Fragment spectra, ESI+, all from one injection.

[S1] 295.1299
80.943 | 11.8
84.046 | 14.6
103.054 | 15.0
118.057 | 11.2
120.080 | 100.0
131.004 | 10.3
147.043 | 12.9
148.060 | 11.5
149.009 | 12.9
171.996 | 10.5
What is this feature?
Likely formula C14H18N2O5 ([M+H]+, ion C14H19N2O5+). Likely class: Carboxylic acids and derivatives. It comes off at 85 s.
Peak assignments: 103.054 C8H7+; 120.080 C8H10N+; 147.043 C9H7O2+; 148.060 C5H10NO4+
Chance of each structure for C14H18N2O5 [M+H]+: Glutamylphenylalanine, NC(CCC(=O)NC(Cc1ccccc1)C(=O)O)C(=O)O 25%; other 75%

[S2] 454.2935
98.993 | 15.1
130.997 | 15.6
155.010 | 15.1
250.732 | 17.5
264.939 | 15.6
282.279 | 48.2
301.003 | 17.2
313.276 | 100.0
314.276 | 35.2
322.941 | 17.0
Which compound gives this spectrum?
[M+H]+ of LPE 16:0, C21H44NO7P (rule-based lipid annotation). The spectrum gives chain length, not branching or attachment site. It comes off at 405 s.
Peak assignments: 155.010 C3H8O5P+; 282.279 C18H36NO+

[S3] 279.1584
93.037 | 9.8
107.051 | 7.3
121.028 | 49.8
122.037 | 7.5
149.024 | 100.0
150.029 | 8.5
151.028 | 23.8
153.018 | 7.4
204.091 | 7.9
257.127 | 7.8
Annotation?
Likely formula C16H22O4 ([M+H]+, ion C16H23O4+). Likely class: Benzene and substituted derivatives. It comes off at 443 s.
Peak assignments: 121.028 C7H5O2+; 149.024 C8H5O3+; 153.018 C7H5O4+
Chance of each structure for C16H22O4 [M+H]+: Dibutyl phthalate, CCCCOC(=O)c1ccccc1C(=O)OCCCC 30%; Octyl hydrogen phthalate, CCCCCCCCOC(=O)c1ccccc1C(=O)O 8%; Diisobutyl phthalate, CC(C)COC(=O)c1ccccc1C(=O)OCC(C)C 3%; other 59%

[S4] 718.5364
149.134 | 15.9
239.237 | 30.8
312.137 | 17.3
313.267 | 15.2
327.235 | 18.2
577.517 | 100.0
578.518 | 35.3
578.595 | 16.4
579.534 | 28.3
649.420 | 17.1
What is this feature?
PE 34:1, C39H76NO8P, [M+H]+; phosphatidylethanolamine by its class-specific fragments. Only the total of carbons and double bonds is known. It comes off at 503 s.
Peak assignments: 239.237 C16H31O+; 577.517 C37H69O4+; 579.534 C37H71O4+

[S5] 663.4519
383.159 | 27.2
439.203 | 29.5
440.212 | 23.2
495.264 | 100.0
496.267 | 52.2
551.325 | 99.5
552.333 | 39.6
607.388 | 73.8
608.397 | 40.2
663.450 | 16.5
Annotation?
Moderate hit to Tris(2,4-di-tert-butylphenyl)phosphate, CC(C)(C)c1ccc(OP(=O)(Oc2ccc(C(C)(C)C)cc2C(C)(C)C)Oc2ccc(C(C)(C)C)cc2C(C)(C)C)c(C(C)(C)C)c1; C42H63O4P as [M+H]+. The formula is firmer than the structure. Compound class: Organic phosphoric acids and derivatives. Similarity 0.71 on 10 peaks. It comes off at 545 s.
Peak assignments: 439.203 C26H32O4P+; 495.264 C30H40O4P+; 551.325 C34H48O4P+; 607.388 C38H56O4P+ loss of C4H8; 663.450 C42H64O4P+ precursor

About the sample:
Sample origin: Pseudomonas aeruginosa
Mass spectrometer: maXis
Preparation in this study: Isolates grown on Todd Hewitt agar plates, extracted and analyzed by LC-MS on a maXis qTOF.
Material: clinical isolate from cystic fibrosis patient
Medium: Todd Hewitt agar
Data set: CF Strains Todd Hewitt Agar
